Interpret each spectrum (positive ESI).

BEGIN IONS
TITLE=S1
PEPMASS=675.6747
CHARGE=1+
338.3412 100 C22H44NO+
321.3145 24 C22H41O+
339.3450 21
303.3051 10 C22H39+
97.1010 8 C7H13+
135.1160 6 C10H15+
149.1322 6 C11H17+
153.1267 5 C10H17O+
184.1716 5
163.1462 4
128.1054 4
268.2603 4
100.0741 4
240.2289 3
END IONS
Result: Ion formula C44H87N2O2+; adduct and structure open. Class: Fatty Acyls. Estimated probability 0.99. RT = 612 s

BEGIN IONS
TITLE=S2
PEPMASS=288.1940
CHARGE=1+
288.1950 100 C18H26NO2+ precursor
175.0631 87 C10H9NO2+•
186.0543 76
188.0701 23 C11H10NO2+
286.1803 19
146.0595 18 C9H8NO+
202.0861 10 C12H12NO2+
189.0742 8
200.0674 7
284.2155 5
284.3309 5
216.0594 4
139.0235 4
232.8608 4
END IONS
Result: Ion formula C18H26NO2+; adduct and structure open. Class: Quinolines and derivatives. Estimated probability 1.00. RT = 643 s

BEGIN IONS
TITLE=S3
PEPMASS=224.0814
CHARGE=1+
179.0601 100 C12H7N2+
207.0550 17 C13H7N2O+
152.0492 13 C11H6N+
180.0631 12
224.0819 3 C13H10N3O+ precursor
196.0862 2
END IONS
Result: [M+H]+ of C13H9N3O: phenazine-1-carboxamide, NC(=O)c1cccc2nc3ccccc3nc12. Class: Diazanaphthalenes. Estimated probability 0.93. RT = 232 s.
Possible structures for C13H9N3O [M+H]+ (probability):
  93% phenazine-1-carboxamide, NC(=O)c1cccc2nc3ccccc3nc12
  7% not listed

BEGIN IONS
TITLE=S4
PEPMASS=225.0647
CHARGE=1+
179.0594 100 C12H7N2+
207.0541 23 C13H7N2O+
152.0491 13 C11H6N+
180.0607 9
102.0306 4
84.9592 3
128.0493 3 C9H6N+
130.0377 2
END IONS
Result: [M+H]+, C13H8N2O2, c1ccc2nc3ccccc3nc2c1C(=O)O, phenazine-1-carboxylic acid [level 2]. Belongs to Organoheterocyclic compounds / Diazanaphthalenes. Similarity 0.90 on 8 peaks. RT = 277 s

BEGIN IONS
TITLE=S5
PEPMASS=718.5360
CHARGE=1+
184.0722 100 C5H15NO4P+
577.5199 73 C37H69O4+
575.5040 31 C37H67O4+
95.0847 9 C7H11+
121.0997 8
81.0676 7
239.2346 7
716.9484 6
644.0237 6
153.0163 5
193.1564 5
205.0455 5
69.0675 5
326.2076 5 C14H33NO5P+
END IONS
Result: Ion formula C39H77NO8P+; adduct and structure open. Class: Glycerophospholipids. Estimated probability 1.00. RT = 525 s

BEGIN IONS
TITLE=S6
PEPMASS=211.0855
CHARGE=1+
168.0679 100 C11H8N2+•
211.0859 41 C13H11N2O+ precursor
196.0629 32 C12H8N2O+•
183.0913 24 C12H11N2+
169.0703 10
97.9936 3
166.0670 2
141.0571 2
58.9866 2
END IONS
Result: C13H10N2O, seen as [M+H]+. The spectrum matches Pyocyanin, Cn1c2cccc(=O)c-2nc2ccccc21 (MSI level 2). Belongs to Organoheterocyclic compounds / Diazanaphthalenes. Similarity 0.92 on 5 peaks. RT = 65 s

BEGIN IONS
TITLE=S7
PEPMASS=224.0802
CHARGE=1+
179.0602 100 C12H7N2+
207.0547 22 C13H7N2O+
180.0629 11
152.0493 8 C11H6N+
181.0741 6
224.0817 3 C13H10N3O+ precursor
END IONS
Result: [M+H]+ of C13H9N3O: phenazine-1-carboxamide, NC(=O)c1cccc2nc3ccccc3nc12. Class: Diazanaphthalenes. Estimated probability 0.94. RT = 229 s.
Possible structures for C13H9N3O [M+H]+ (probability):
  94% phenazine-1-carboxamide, NC(=O)c1cccc2nc3ccccc3nc12
  6% not listed

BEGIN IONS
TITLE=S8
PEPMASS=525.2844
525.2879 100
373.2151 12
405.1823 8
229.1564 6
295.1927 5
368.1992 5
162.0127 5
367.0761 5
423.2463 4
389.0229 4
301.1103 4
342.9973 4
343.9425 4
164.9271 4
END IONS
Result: Not annotated. RT = 167 s

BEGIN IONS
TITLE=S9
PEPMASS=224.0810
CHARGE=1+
179.0601 100 C12H7N2+
207.0542 15 C13H7N2O+
152.0497 14 C11H6N+
128.0486 4
84.9579 3
196.0872 3
224.0828 3 C13H10N3O+ precursor
125.0374 2
END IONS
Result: [M+H]+ of C13H9N3O: phenazine-1-carboxamide, NC(=O)c1cccc2nc3ccccc3nc12. Class: Diazanaphthalenes. Estimated probability 0.91. RT = 234 s.
Possible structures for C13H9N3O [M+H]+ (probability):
  91% phenazine-1-carboxamide, NC(=O)c1cccc2nc3ccccc3nc12
  9% not listed

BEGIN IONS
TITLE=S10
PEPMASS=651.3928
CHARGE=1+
153.1268 100 C10H17O+
171.1373 81 C10H19O2+
239.0915 28 C12H15O5+
129.0540 27 C6H9O3+
147.0644 26 C6H11O4+
135.1165 25 C10H15+
293.1223 23 C12H21O8+
275.1117 18 C12H19O7+
85.0274 16 C4H5O2+
111.0434 11 C6H7O2+
189.1482 10 C10H21O3+
201.0750 8 C9H13O5+
213.0745 8 C10H13O5+
257.1022 8 C12H17O6+
END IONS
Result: C32H59O13+; most likely C32H58O13 as [M+H]+. No structure assigned. Class: Fatty Acyls. Estimated probability 0.99. RT = 402 s.
Possible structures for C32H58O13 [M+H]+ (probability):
  49% Rha-Rha-C10-C10, CCCCCCCC(CC(=O)O)OC(=O)CC(CCCCCCC)OC1OC(C)C(O)C(O)C1OC1OC(C)C(O)C(O)C1O
  8% CCCCCCCC(CC(=O)O)OC(=O)CC(CCCCCCC)OC1OC(C)C(O)C(OC2OC(C)C(O)C(O)C2O)C1O
  43% not listed

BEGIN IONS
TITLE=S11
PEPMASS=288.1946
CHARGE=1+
175.0620 100 C10H9NO2+•
288.1942 96 C18H26NO2+ precursor
186.0531 52
286.1804 50
188.0703 25 C11H10NO2+
189.0776 10
146.0618 9
201.0756 9
200.0681 6
230.1169 6 C14H16NO2+
243.2531 5
80.9441 4
107.0871 4
244.1405 3
END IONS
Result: Ion formula C18H26NO2+; adduct and structure open. Class: Quinolines and derivatives. Estimated probability 1.00. RT = 650 s

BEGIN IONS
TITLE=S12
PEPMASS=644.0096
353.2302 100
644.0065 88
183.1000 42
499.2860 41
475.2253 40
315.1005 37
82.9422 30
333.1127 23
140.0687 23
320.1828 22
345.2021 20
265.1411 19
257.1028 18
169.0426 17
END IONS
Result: No annotation. RT = 365 s

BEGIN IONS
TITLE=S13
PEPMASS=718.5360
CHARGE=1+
184.0722 100 C5H15NO4P+
577.5176 73 C37H69O4+
578.5206 29
575.5101 10
282.2749 7
95.0851 7 C7H11+
124.9983 6
265.2513 6 C18H33O+
111.1164 6 C8H15+
215.0966 5
313.2733 5 C19H37O3+
151.1603 5
551.3287 4
353.2863 4
END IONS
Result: Ion formula C39H77NO8P+; adduct and structure open. Class: Glycerophospholipids. Estimated probability 1.00. RT = 542 s

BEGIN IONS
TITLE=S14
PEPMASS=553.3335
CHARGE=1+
553.3323 100 C28H50NaO9+ precursor
407.2772 25
211.1299 22 C10H20NaO3+
357.1893 17 C18H29O7+
169.0484 3 C8H9O4+
187.0560 3
550.6272 3
309.2000 2
116.9805 2
359.1847 2
137.1395 2
256.0670 1
168.8522 1
380.0283 1
END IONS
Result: C28H50NaO9+; most likely C28H50O9 as [M+Na]+. No structure assigned. Class: Fatty Acyls. Estimated probability 0.94. RT = 466 s.
Possible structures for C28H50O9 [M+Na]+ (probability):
  12% CCCCCCC=CCC(CC(=O)OC(CCCCCCC)CC(=O)O)OC1OC(C)C(O)C(O)C1O
  11% CCCCCCCC=CC(CC(=O)O)OC(=O)CC(CCCCCCC)OC1OC(C)C(O)C(O)C1O (in silico)
  77% not listed

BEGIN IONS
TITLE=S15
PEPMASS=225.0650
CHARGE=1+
179.0598 100 C12H7N2+
207.0549 24 C13H7N2O+
152.0489 11 C11H6N+
END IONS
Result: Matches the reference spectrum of phenazine-1-carboxylic acid. Formula C13H8N2O2, ion [M+H]+, structure O=C(O)c1cccc2nc3ccccc3nc12. (Diazanaphthalenes). RT = 257 s

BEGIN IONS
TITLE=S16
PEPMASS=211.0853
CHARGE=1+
168.0671 100 C11H8N2+•
196.0620 39 C12H8N2O+•
211.0861 37 C13H11N2O+ precursor
183.0907 30 C12H11N2+
169.0705 14
179.0592 4
58.9871 4
140.0453 2
106.9979 2
END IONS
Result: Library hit: Pyocyanin; C13H10N2O; [M+H]+; Cn1c2cccc(=O)c-2nc2ccccc21. Compound class: Organoheterocyclic compounds > Diazanaphthalenes. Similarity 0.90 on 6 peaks. RT = 63 s

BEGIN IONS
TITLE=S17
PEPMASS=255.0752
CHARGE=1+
209.0698 100 C13H9N2O+
237.0662 34 C14H9N2O2+
134.9554 15
180.0667 11
154.0651 7 C11H8N+
192.0670 6
101.9538 6
152.9453 5
183.0608 4
74.9292 4
163.9903 3
124.9631 3
165.0566 3
120.0757 3
END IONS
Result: C14H11N2O3+; most likely C14H10N2O3 as [M+H]+. No structure assigned. Estimated probability 0.93. RT = 210 s

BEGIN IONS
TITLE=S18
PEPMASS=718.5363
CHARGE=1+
184.0719 100 C5H15NO4P+
577.5183 71 C37H69O4+
575.5009 20 C37H67O4+
95.0845 11 C7H11+
123.1151 8
239.2377 8
109.1005 7 C8H13+
137.1302 7
314.2793 6
716.4375 6
265.2490 5
643.9996 4
461.4009 4
71.0874 4
END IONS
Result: Ion formula C39H77NO8P+; adduct and structure open. Class: Glycerophospholipids. Estimated probability 1.00. RT = 522 s

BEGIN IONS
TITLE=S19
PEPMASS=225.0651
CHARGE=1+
179.0593 100 C12H7N2+
207.0549 27 C13H7N2O+
152.0488 18 C11H6N+
153.0438 15
128.0515 4
84.9586 3
102.0335 3 C7H4N+
END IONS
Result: Neutral formula C13H8N2O2 ([M+H]+); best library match phenazine-1-carboxylic acid, SMILES O=C(O)c1cccc2nc3ccccc3nc12. (Organoheterocyclic compounds / Diazanaphthalenes). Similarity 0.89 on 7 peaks. RT = 276 s

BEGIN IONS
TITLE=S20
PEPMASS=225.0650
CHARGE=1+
179.0601 100 C12H7N2+
207.0559 18
152.0495 15 C11H6N+
130.0382 5
84.9584 4
153.0430 4
208.0590 4
128.0456 2
END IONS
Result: Putatively phenazine-1-carboxylic acid (C13H8N2O2, [M+H]+): O=C(O)c1cccc2nc3ccccc3nc12. (Organoheterocyclic compounds / Diazanaphthalenes). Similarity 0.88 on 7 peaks. RT = 256 s

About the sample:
Instrument: impact
Material: Pseudomonas aeruginosa secondary metabolite standards (PA mix)
Run type: standard
Title: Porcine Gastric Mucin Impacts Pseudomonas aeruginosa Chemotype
Tags: mucin, porcine gastric mucin, artificial sputum medium, ASM
